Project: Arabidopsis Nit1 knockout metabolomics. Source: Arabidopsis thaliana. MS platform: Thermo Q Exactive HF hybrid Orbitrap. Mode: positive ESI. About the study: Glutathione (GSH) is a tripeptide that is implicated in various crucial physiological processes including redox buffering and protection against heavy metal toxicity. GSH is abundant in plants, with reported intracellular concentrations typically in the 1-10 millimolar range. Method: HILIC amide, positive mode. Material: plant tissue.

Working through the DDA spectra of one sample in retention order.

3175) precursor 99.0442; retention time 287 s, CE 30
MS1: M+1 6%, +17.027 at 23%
HIGH (>50%): 99.0441 [C5H7O2+ precursor]
MID (15-50%): 53.0390 [C4H5+]
LOW (<15%): 57.0338 [C3H5O+]; 71.0493 [C4H7O+]; 81.0336 [C5H5O+]
-> The ion is C5H7O2+.

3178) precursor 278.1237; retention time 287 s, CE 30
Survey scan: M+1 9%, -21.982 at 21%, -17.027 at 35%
HIGH (>50%): 99.0442 [C5H7O2+]
MID (15-50%): 116.0167
LOW (<15%): 85.0285 [C4H5O2+]; 98.0062
-> Likely formula C11H16O7 ([M+NH4]+, ion C11H20NO7+).

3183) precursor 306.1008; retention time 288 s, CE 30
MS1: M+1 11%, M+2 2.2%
HIGH (>50%): 144.0479 [C6H10NOS+]
MID (15-50%): 126.0373 [C6H8NS+]; 306.1000 [C12H20NO6S+ precursor]
LOW (<15%): 69.0336; 85.0285 [C4H5O2+]; 127.0387; 186.0584
-> Likely formula C12H19NO6S ([M+H]+, ion C12H20NO6S+).
Chance of each structure for C12H19NO6S [M+H]+: Cc1ncsc1CCOC1OC(CO)C(O)C(O)C1O (in silico) 19%; none of these 81%

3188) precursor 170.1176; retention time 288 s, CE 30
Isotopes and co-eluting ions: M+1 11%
HIGH (>50%): 83.0856 [C6H11+]; 97.1013 [C7H13+]; 107.0856 [C8H11+]; 125.0962 [C8H13O+]; 170.1178 [C9H16NO2+ precursor]
MID (15-50%): 55.0546 [C4H7+]; 67.0544 [C5H7+]; 79.0543 [C6H7+]; 93.0701 [C7H9+]; 124.1122 [C8H14N+]; 135.0804 [C9H11O+]; 142.1228 [C8H16NO+]; 152.0708; 153.0910 [C9H13O2+]
-> The ion is C9H16NO2+.
Chance of each structure for C9H17NO3 [M+H-H2O]+: 9-amino-9-oxononanoic acid, NC(=O)CCCCCCCC(=O)O 10%; none of these 90%

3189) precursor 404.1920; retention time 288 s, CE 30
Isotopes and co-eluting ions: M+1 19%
HIGH (>50%): 133.1012 [C10H13+]; 161.0961 [C11H13O+]; 225.1122 [C12H17O4+]
MID (15-50%): 81.0700 [C6H9+]; 99.0441 [C5H7O2+]; 111.0804 [C7H11O+]; 179.1068 [C11H15O2+]; 189.0911 [C12H13O2+]; 207.1018 [C12H15O3+]
LOW (<15%): 85.0285 [C4H5O2+]; 93.0699 [C7H9+]; 97.0285 [C5H5O2+]; 107.0856 [C8H11+]; 163.1117 [C11H15O+]
-> Likely formula C18H26O9 ([M+NH4]+, ion C18H30NO9+).

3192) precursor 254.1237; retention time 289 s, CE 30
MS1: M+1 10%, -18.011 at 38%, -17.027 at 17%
HIGH (>50%): 85.0285 [C4H5O2+]; 145.0496 [C6H9O4+]
MID (15-50%): 75.0442 [C3H7O2+]; 97.0286 [C5H5O2+]; 127.0390 [C6H7O3+]; 163.0603 [C6H11O5+]
LOW (<15%): 57.0338 [C3H5O+]; 61.0288 [C2H5O2+]; 69.0336 [C4H5O+]; 73.0285 [C3H5O2+]; 87.0439; 91.0391 [C3H7O3+]; 99.0439 [C5H7O2+]; 109.0287 [C6H5O2+]
-> Likely formula C9H16O7 ([M+NH4]+, ion C9H20NO7+).
Chance of each structure for C9H16O7 [M+NH4]+: CC(=O)COC1OC(CO)C(O)C(O)C1O 14%; 2-(hydroxymethyl)-6-(oxiran-2-ylmethoxy)oxane-3,4,5-triol, OCC1OC(OCC2CO2)C(O)C(O)C1O 8%; COC1COC2C(O1)OC(CO)C(O)C2O 3%; none of these 75%

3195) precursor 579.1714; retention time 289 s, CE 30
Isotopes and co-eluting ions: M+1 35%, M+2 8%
HIGH (>50%): 287.0551 [C15H11O6+]
MID (15-50%): 71.0492 [C4H7O+]; 85.0285 [C4H5O2+]
LOW (<15%): 57.0702; 71.0856; 95.0856; 129.0546 [C6H9O3+]; 433.1131 [C21H21O10+]
-> Level 2: Kaempferitrin | C27H30O14 | [M+H]+ | CC1OC(Oc2cc(O)c3c(=O)c(OC4OC(C)C(O)C(O)C4O)c(-c4ccc(O)cc4)oc3c2)C(O)C(O)C1O A positional isomer or stereoisomer could give the same spectrum.

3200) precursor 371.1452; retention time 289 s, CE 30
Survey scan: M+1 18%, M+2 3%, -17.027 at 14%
HIGH (>50%): 146.0601 [C9H8NO+]; 174.0551 [C10H8NO2+]; 192.0656 [C10H10NO3+]
MID (15-50%): 299.1103
LOW (<15%): 268.2629; 271.1159
-> Likely formula C16H19NO8 ([M+NH4]+, ion C16H23N2O8+).
Chance of each structure for C16H19NO8 [M+NH4]+: 2-oxindole-3-acetyl-glucose, O=C(CC1C(=O)Nc2ccccc21)OC1OC(CO)C(O)C(O)C1O 35%; O=C(O)Cc1cn(OC2OC(CO)C(O)C(O)C2O)c2ccccc12 3%; O=C(O)CC1C(=O)N(C2OC(CO)C(O)C(O)C2O)c2ccccc21 3%; none of these 59%

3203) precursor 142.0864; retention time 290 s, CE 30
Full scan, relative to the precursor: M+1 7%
HIGH (>50%): 96.0808 [C6H10N+]; 142.0864 [C7H12NO2+ precursor]
MID (15-50%): 68.0496 [C4H6N+]
LOW (<15%): 70.0652 [C4H8N+]; 124.0394; 124.0591
-> The ion is C7H12NO2+. Likely class: Carboxylic acids and derivatives.

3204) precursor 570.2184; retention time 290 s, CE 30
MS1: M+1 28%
HIGH (>50%): 137.0599 [C8H9O2+]; 201.0547 [C12H9O3+]; 325.1073
MID (15-50%): 147.0442 [C9H7O2+]; 161.0598 [C10H9O2+]; 162.0675 [C10H10O2+•]; 177.0546 [C10H9O3+]; 179.0706 [C10H11O3+]; 219.0655 [C12H11O4+]; 323.0917; 343.1180 [C19H19O6+]; 355.1176
LOW (<15%): 307.0963 [C19H15O4+]; 337.1078
-> Likely formula C26H32O13 ([M+NH4]+, ion C26H36NO13+).
Chance of each structure for C26H32O13 [M+NH4]+: COc1cc(C=CC(=O)O)ccc1OC(CO)C(O)c1ccc(OC2OC(CO)C(O)C(O)C2O)c(OC)c1 8%; COc1cc(C(OC2OC(CO)C(O)C(O)C2O)C(CO)Oc2ccc(C=CC(=O)O)cc2OC)ccc1O (in silico) 5%; none of these 87%

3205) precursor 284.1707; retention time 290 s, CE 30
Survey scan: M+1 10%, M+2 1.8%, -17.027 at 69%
HIGH (>50%): 85.0285 [C4H5O2+]; 87.0805 [C5H11O+]; 145.0497 [C6H9O4+]
MID (15-50%): 69.0700 [C5H9+]; 70.0652; 97.0285 [C5H5O2+]; 112.0758; 127.0391 [C6H7O3+]; 163.0601
LOW (<15%): 59.0495 [C3H7O+]; 91.0392 [C3H7O3+]; 109.0285 [C6H5O2+]; 140.0708; 267.1440 [C11H23O7+]
-> The ion is C11H26NO7+.

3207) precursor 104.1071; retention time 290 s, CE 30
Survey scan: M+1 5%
HIGH (>50%): 104.1071 [C5H14NO+ precursor]
MID (15-50%): 60.0811 [C3H10N+ protonated trimethylamine]
LOW (<15%): 58.0655 [C3H8N+ dimethyliminium]
-> [M]+ of C5H14NO: Choline, C[N+](C)(C)CCO. Likely class: Organonitrogen compounds.
Chance of each structure for C5H14NO [M]+: Choline, C[N+](C)(C)CCO 93%; none of these 7%

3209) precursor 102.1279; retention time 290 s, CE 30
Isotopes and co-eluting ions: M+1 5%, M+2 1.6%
HIGH (>50%): 102.1278 [C6H16N+ precursor]
MID (15-50%): 74.0965 [C4H12N+]
LOW (<15%): 56.0498; 58.0655 [C3H8N+]; 72.0808 [C4H10N+]
-> Likely formula C6H15N ([M+H]+, ion C6H16N+). Likely class: Organonitrogen compounds.
Chance of each structure for C6H15N [M+H]+: Triethylamine, CCN(CC)CC 45%; none of these 55%

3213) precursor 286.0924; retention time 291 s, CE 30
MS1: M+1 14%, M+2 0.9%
HIGH (>50%): 124.0394 [C6H6NO2+]
MID (15-50%): 124.0756 [C7H10NO+]; 286.0926 [C12H16NO7+ precursor]
-> The ion is C12H16NO7+.
Chance of each structure for C12H16NO7 [M]+: N-Glucosylnicotinate, O=C(O)c1ccc[n+](C2OC(CO)C(O)C(O)C2O)c1 24%; none of these 76%

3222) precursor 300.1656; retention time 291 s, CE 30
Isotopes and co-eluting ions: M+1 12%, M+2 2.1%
HIGH (>50%): 121.0860 [C5H13O3+]
MID (15-50%): 59.0494 [C3H7O+]; 89.0598 [C4H9O2+]
LOW (<15%): 85.0285 [C4H5O2+]; 103.0755 [C5H11O2+]
-> The ion is C11H26NO8+.

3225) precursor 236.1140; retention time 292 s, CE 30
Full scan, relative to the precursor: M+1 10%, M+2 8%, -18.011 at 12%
HIGH (>50%): 69.0700 [C5H9+]; 93.0700 [C7H9+]; 138.1279 [C9H16N+]
MID (15-50%): 55.0546 [C4H7+]; 67.0543 [C5H7+]; 79.0543 [C6H7+]; 81.0700 [C6H9+]; 82.0652 [C5H8N+]; 95.0857 [C7H11+]; 96.0809 [C6H10N+]; 121.1013 [C9H13+]; 155.0889 [C9H15S+]; 170.1000 [C9H16NS+]; 219.0480
-> Tentative composition C10H22NOS2+.

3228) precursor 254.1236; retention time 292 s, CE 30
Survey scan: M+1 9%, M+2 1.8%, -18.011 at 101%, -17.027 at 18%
HIGH (>50%): 75.0442 [C3H7O2+]; 85.0285 [C4H5O2+]; 145.0497 [C6H9O4+]
MID (15-50%): 97.0286 [C5H5O2+]; 127.0391 [C6H7O3+]; 163.0603 [C6H11O5+]
LOW (<15%): 57.0339 [C3H5O+]; 61.0287 [C2H5O2+]; 69.0337 [C4H5O+]; 73.0286 [C3H5O2+]; 87.0442 [C4H7O2+]; 91.0391 [C3H7O3+]; 99.0443 [C5H7O2+]; 109.0285 [C6H5O2+]
-> Likely formula C9H16O7 ([M+NH4]+, ion C9H20NO7+).
Chance of each structure for C9H16O7 [M+NH4]+: CC(=O)COC1OC(CO)C(O)C(O)C1O 14%; 2-(hydroxymethyl)-6-(oxiran-2-ylmethoxy)oxane-3,4,5-triol, OCC1OC(OCC2CO2)C(O)C(O)C1O 8%; COC1COC2C(O1)OC(CO)C(O)C2O 3%; none of these 75%

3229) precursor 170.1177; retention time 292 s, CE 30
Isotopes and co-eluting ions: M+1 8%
HIGH (>50%): 83.0856 [C6H11+]; 97.1013 [C7H13+]; 107.0856 [C8H11+]; 125.0962 [C8H13O+]; 170.1175 [C9H16NO2+ precursor]
MID (15-50%): 55.0546 [C4H7+]; 67.0544 [C5H7+]; 79.0544 [C6H7+]; 93.0700 [C7H9+]; 124.1123 [C8H14N+]; 135.0805 [C9H11O+]; 142.1228 [C8H16NO+]; 152.0707; 153.0911 [C9H13O2+]
-> The ion is C9H16NO2+.

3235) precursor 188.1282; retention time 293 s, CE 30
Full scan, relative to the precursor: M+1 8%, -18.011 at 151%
HIGH (>50%): 142.1228 [C8H16NO+]; 170.1176 [C9H16NO2+]
MID (15-50%): 97.1014 [C7H13+]; 107.0855 [C8H11+]; 124.1123 [C8H14N+]; 125.0963 [C8H13O+]; 128.0706 [C6H10NO2+]; 135.0804 [C9H11O+]; 153.0911 [C9H13O2+]
LOW (<15%): 74.0601 [C3H8NO+]; 79.0543 [C6H7+]; 83.0856 [C6H11+]; 142.0325; 146.0815 [C6H12NO3+]
-> Likely formula C9H17NO3 ([M+H]+, ion C9H18NO3+). Likely class: Fatty Acyls.
Chance of each structure for C9H17NO3 [M+H]+: 9-amino-9-oxononanoic acid, NC(=O)CCCCCCCC(=O)O 34%; 8-amino-7-oxononanoic acid, CC(N)C(=O)CCCCCC(=O)O 7%; 8-amino-2-methyl-8-oxooctanoic acid, CC(CCCCCC(N)=O)C(=O)O 5%; none of these 54%

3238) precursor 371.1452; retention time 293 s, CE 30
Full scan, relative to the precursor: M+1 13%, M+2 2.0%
HIGH (>50%): 146.0602 [C9H8NO+]; 174.0552 [C10H8NO2+]; 192.0656 [C10H10NO3+]
LOW (<15%): 213.8308; 268.2631
-> Likely formula C16H19NO8 ([M+NH4]+, ion C16H23N2O8+).
Chance of each structure for C16H19NO8 [M+NH4]+: 2-oxindole-3-acetyl-glucose, O=C(CC1C(=O)Nc2ccccc21)OC1OC(CO)C(O)C(O)C1O 35%; O=C(O)Cc1cn(OC2OC(CO)C(O)C(O)C2O)c2ccccc12 3%; O=C(O)CC1C(=O)N(C2OC(CO)C(O)C(O)C2O)c2ccccc21 3%; none of these 59%

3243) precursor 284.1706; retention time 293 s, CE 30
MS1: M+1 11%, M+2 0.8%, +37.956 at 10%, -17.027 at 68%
HIGH (>50%): 69.0701 [C5H9+]; 85.0285 [C4H5O2+]; 87.0806 [C5H11O+]; 145.0497 [C6H9O4+]
MID (15-50%): 97.0285 [C5H5O2+]; 112.0758; 127.0392 [C6H7O3+]; 163.0602
LOW (<15%): 61.0286 [C2H5O2+]; 69.0338 [C4H5O+]; 70.0652; 91.0391 [C3H7O3+]; 109.0286 [C6H5O2+]; 140.0710
-> The ion is C11H26NO7+.

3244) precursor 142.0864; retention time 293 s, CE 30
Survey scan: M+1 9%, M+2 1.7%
HIGH (>50%): 96.0809 [C6H10N+]; 142.0864 [C7H12NO2+ precursor]
MID (15-50%): 68.0496 [C4H6N+]
LOW (<15%): 70.0653 [C4H8N+]; 114.0547; 124.0396; 124.0590
-> The ion is C7H12NO2+. Likely class: Carboxylic acids and derivatives.

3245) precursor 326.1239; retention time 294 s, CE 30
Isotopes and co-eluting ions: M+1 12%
HIGH (>50%): 207.0654 [C11H11O4+]
MID (15-50%): 175.0391 [C10H7O3+]
LOW (<15%): 119.0492 [C8H7O+]; 147.0441 [C9H7O2+]; 164.0706 [C9H10NO2+]
-> The ion is C15H20NO7+.

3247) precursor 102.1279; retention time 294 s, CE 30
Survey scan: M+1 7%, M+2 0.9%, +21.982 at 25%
HIGH (>50%): 102.1278 [C6H16N+ precursor]
MID (15-50%): 74.0965 [C4H12N+]
LOW (<15%): 56.0498; 58.0655 [C3H8N+]; 72.0810 [C4H10N+]
-> Likely formula C6H15N ([M+H]+, ion C6H16N+). Likely class: Organonitrogen compounds.
Chance of each structure for C6H15N [M+H]+: Triethylamine, CCN(CC)CC 45%; none of these 55%

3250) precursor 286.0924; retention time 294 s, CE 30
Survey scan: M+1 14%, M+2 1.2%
HIGH (>50%): 124.0394 [C6H6NO2+]
MID (15-50%): 286.0925 [C12H16NO7+ precursor]
LOW (<15%): 124.0754 [C7H10NO+]; 268.0817
-> The ion is C12H16NO7+.
Chance of each structure for C12H16NO7 [M]+: N-Glucosylnicotinate, O=C(O)c1ccc[n+](C2OC(CO)C(O)C(O)C2O)c1 24%; none of these 76%

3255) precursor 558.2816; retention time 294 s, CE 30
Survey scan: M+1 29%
HIGH (>50%): 207.0653 [C11H11O4+]; 264.1232 [C14H18NO4+]; 558.2809 [C29H40N3O8+ precursor]
MID (15-50%): 175.0391 [C10H7O3+]; 352.2232 [C18H30N3O4+]
LOW (<15%): 62.0284; 72.0808 [C4H10N+]; 119.0493; 147.0440 [C9H7O2+]; 160.0757 [C10H10NO+]; 249.0690; 278.1382 [C15H20NO4+]; 281.1491 [C14H21N2O4+]; 335.1970 [C18H27N2O4+]
-> Likely formula C29H39N3O8 ([M+H]+, ion C29H40N3O8+).
Chance of each structure for C29H39N3O8 [M+H]+: N(1),N(8)-bis(sinapoyl)-spermidine, COc1cc(C=CC(=O)NCCCCNCCCNC(=O)C=Cc2cc(OC)c(O)c(OC)c2)cc(OC)c1O 54%; COc1cc(C=CC(=O)NCCCCN(CCCN)C(=O)C=Cc2cc(OC)c(O)c(OC)c2)cc(OC)c1O 11%; COc1cc(C=CC(=O)NCCCN(CCCCN)C(=O)C=Cc2cc(OC)c(O)c(OC)c2)cc(OC)c1O 9%; none of these 26%

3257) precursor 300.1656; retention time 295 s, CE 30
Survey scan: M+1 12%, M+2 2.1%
HIGH (>50%): 121.0860 [C5H13O3+]
MID (15-50%): 59.0494 [C3H7O+]; 89.0598 [C4H9O2+]
LOW (<15%): 85.0285 [C4H5O2+]; 103.0754 [C5H11O2+]; 138.0910
-> The ion is C11H26NO8+.

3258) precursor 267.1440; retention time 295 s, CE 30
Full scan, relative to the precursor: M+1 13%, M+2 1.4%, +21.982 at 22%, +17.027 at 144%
HIGH (>50%): 85.0285 [C4H5O2+]
MID (15-50%): 69.0700 [C5H9+]; 87.0805 [C5H11O+]; 97.0285 [C5H5O2+]; 105.0336 [C7H5O+]; 127.0390 [C6H7O3+]; 145.0496 [C6H9O4+]; 150.0550
LOW (<15%): 61.0287 [C2H5O2+]; 69.0336 [C4H5O+]; 91.0391 [C3H7O3+]; 99.0441; 109.0285 [C6H5O2+]; 163.0602 [C6H11O5+]
-> Likely formula C11H22O7 ([M+H]+, ion C11H23O7+).

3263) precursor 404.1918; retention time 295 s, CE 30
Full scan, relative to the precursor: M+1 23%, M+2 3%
HIGH (>50%): 161.0962 [C11H13O+]; 225.1123 [C12H17O4+]
MID (15-50%): 81.0700 [C6H9+]; 99.0442 [C5H7O2+]; 111.0806 [C7H11O+]; 133.1013 [C10H13+]; 179.1068 [C11H15O2+]; 189.0912 [C12H13O2+]; 207.1017 [C12H15O3+]
LOW (<15%): 93.0701 [C7H9+]; 107.0857 [C8H11+]; 137.0599 [C8H9O2+]; 163.1120 [C11H15O+]; 325.1069
-> Likely formula C18H26O9 ([M+NH4]+, ion C18H30NO9+).

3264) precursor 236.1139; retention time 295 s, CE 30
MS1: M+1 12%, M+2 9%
HIGH (>50%): 69.0701 [C5H9+]; 93.0700 [C7H9+]; 138.1278 [C9H16N+]
MID (15-50%): 55.0546 [C4H7+]; 67.0544 [C5H7+]; 79.0544 [C6H7+]; 81.0700 [C6H9+]; 82.0652 [C5H8N+]; 95.0857 [C7H11+]; 96.0809 [C6H10N+]; 121.1012 [C9H13+]; 155.0891 [C9H15S+]
LOW (<15%): 61.0110 [C2H5S+]; 87.0265 [C4H7S+]
-> Tentative composition C10H22NOS2+.

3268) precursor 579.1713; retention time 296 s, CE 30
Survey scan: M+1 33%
HIGH (>50%): 287.0551 [C15H11O6+]
MID (15-50%): 71.0492 [C4H7O+]; 85.0285 [C4H5O2+]
LOW (<15%): 57.0702; 71.0856; 85.1012; 95.0856; 129.0547 [C6H9O3+]; 433.1129 [C21H21O10+]
-> Kaempferitrin, C27H30O14, [M+H]+, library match (level 2). SMILES CC1OC(Oc2cc(O)c3c(=O)c(OC4OC(C)C(O)C(O)C4O)c(-c4ccc(O)cc4)oc3c2)C(O)C(O)C1O A positional isomer or stereoisomer could give the same spectrum. Compound class: Phenylpropanoids and polyketides / Flavonoids.

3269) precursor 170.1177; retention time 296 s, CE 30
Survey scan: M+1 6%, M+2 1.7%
HIGH (>50%): 83.0856 [C6H11+]; 97.1013 [C7H13+]; 107.0856 [C8H11+]; 125.0962 [C8H13O+]; 170.1175 [C9H16NO2+ precursor]
MID (15-50%): 55.0546 [C4H7+]; 67.0543 [C5H7+]; 79.0543 [C6H7+]; 93.0700 [C7H9+]; 124.1122 [C8H14N+]; 135.0805 [C9H11O+]; 142.1228 [C8H16NO+]; 152.0343; 153.0910 [C9H13O2+]
-> The ion is C9H16NO2+.

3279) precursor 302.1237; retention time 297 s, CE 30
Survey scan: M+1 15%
HIGH (>50%): 112.0758 [C6H10NO+]; 158.0812 [C7H12NO3+]
MID (15-50%): 70.0653 [C4H8N+]; 140.0707 [C7H10NO2+]
LOW (<15%): 69.0336 [C4H5O+]; 85.0285; 116.0708; 127.0390 [C6H7O3+]; 302.1235 [C13H20NO7+ precursor]
-> The ion is C13H20NO7+.
